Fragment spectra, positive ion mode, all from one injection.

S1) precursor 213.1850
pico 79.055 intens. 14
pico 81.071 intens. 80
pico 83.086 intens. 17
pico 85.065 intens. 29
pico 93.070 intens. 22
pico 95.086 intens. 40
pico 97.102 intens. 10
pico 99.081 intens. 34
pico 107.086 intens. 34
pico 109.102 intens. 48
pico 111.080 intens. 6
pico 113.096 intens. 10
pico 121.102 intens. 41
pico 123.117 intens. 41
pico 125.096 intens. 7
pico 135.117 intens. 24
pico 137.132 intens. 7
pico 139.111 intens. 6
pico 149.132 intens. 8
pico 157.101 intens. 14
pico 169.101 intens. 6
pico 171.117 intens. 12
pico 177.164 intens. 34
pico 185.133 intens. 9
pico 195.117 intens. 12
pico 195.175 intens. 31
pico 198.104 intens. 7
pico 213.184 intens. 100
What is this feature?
Likely formula C13H24O2 ([M+H]+, ion C13H25O2+). Estimated probability 0.90. Eluted at 583 s.
Annotated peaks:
  m/z 213.184 precursor
  m/z 195.175 C13H23O+ loss of H2O
  m/z 177.164 C13H21+ loss of 2 H2O
  m/z 149.132 C11H17+ loss of C2H8O2
  m/z 139.111 C9H15O+ loss of C4H10O
  m/z 137.132 C10H17+ loss of C3H8O2
  m/z 135.117 C10H15+ loss of C3H10O2
  m/z 125.096 C8H13O+ loss of C5H12O
  m/z 123.117 C9H15+ loss of C4H10O2
  m/z 113.096 C7H13O+
  m/z 111.080 C7H11O+
  m/z 109.102 C8H13+
  m/z 107.086 C8H11+
  m/z 99.081 C6H11O+
  m/z 97.102 C7H13+
  m/z 95.086 C7H11+
  m/z 93.070 C7H9+
  m/z 85.065 C5H9O+
  m/z 83.086 C6H11+
  m/z 81.071 C6H9+
  m/z 79.055 C6H7+

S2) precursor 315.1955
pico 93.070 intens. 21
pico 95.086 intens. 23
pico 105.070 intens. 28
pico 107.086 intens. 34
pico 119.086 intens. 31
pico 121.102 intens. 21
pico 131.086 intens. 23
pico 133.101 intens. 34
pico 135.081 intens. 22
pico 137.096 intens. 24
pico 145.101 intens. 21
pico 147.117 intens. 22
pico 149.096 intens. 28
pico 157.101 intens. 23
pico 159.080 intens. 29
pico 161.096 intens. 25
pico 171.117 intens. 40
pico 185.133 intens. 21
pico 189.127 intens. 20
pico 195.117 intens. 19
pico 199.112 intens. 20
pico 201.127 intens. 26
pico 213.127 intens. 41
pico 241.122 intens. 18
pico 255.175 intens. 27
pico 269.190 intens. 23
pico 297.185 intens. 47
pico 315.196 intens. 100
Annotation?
The ion is C20H27O3+. Estimated probability 1.00. Eluted at 581 s.
Annotated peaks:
  m/z 315.196 precursor
  m/z 297.185 C20H25O2+ loss of H2O
  m/z 269.190 C19H25O+ loss of CH2O2
  m/z 255.175 C18H23O+ loss of C2H4O2
  m/z 241.122 C16H17O2+ loss of C4H10O
  m/z 213.127 C15H17O+
  m/z 201.127 C14H17O+
  m/z 199.112 C14H15O+
  m/z 195.117 C15H15+
  m/z 189.127 C13H17O+
  m/z 185.133 C14H17+
  m/z 171.117 C13H15+
  m/z 161.096 C11H13O+
  m/z 159.080 C11H11O+
  m/z 149.096 C10H13O+
  m/z 147.117 C11H15+
  m/z 137.096 C9H13O+
  m/z 135.081 C9H11O+
  m/z 131.086 C10H11+
  m/z 119.086 C9H11+
  m/z 107.086 C8H11+
  m/z 105.070 C8H9+
  m/z 95.086 C7H11+
  m/z 93.070 C7H9+

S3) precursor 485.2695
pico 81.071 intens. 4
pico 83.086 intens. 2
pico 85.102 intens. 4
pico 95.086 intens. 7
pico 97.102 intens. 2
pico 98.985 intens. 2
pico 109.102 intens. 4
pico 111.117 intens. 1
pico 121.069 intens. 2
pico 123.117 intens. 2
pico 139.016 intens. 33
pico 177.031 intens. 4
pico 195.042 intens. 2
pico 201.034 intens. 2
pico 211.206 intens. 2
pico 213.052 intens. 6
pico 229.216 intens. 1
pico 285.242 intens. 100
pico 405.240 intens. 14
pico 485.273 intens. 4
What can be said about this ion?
Unknown. Eluted at 581 s.

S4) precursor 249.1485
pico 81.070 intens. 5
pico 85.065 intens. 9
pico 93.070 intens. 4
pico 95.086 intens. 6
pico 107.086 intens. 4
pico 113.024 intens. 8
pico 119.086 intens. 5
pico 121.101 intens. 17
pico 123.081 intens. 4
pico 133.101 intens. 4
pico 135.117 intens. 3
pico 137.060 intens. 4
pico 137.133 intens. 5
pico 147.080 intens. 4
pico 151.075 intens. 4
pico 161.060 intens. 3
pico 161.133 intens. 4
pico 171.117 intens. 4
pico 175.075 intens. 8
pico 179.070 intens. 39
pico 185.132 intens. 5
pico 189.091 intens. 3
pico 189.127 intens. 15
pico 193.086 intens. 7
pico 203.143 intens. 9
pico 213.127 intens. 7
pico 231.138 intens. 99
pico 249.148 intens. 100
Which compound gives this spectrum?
Likely formula C15H20O3 ([M+H]+, ion C15H21O3+). Estimated probability 0.77. Eluted at 584 s.
Annotated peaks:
  m/z 249.148 precursor
  m/z 231.138 C15H19O2+ loss of H2O
  m/z 213.127 C15H17O+ loss of 2 H2O
  m/z 203.143 C14H19O+ loss of CH2O2
  m/z 193.086 C11H13O3+ loss of C4H8
  m/z 189.127 C13H17O+ loss of C2H4O2
  m/z 185.132 C14H17+ loss of CH2O2 + H2O
  m/z 179.070 C10H11O3+ loss of C5H10
  m/z 175.075 C11H11O2+ loss of C4H10O
  m/z 171.117 C13H15+ loss of C2H6O3
  m/z 137.133 C10H17+
  m/z 123.081 C8H11O+
  m/z 119.086 C9H11+
  m/z 113.024 C5H5O3+
  m/z 95.086 C7H11+
  m/z 85.065 C5H9O+
  m/z 81.070 C6H9+

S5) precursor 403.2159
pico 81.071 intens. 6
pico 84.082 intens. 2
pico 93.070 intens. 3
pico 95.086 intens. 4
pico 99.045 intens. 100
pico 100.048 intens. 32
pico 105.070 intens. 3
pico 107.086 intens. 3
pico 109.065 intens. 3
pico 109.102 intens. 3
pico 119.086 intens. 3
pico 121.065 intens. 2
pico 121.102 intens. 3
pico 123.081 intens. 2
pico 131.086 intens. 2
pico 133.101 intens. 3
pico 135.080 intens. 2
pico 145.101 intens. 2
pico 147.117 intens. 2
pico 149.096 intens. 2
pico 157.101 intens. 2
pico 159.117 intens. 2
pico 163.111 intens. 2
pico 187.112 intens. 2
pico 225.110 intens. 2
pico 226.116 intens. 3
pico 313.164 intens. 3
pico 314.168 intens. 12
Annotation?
Not annotated. Eluted at 586 s.

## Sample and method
Source given for the study: environmental samples
Acquired on: Q Exactive
Study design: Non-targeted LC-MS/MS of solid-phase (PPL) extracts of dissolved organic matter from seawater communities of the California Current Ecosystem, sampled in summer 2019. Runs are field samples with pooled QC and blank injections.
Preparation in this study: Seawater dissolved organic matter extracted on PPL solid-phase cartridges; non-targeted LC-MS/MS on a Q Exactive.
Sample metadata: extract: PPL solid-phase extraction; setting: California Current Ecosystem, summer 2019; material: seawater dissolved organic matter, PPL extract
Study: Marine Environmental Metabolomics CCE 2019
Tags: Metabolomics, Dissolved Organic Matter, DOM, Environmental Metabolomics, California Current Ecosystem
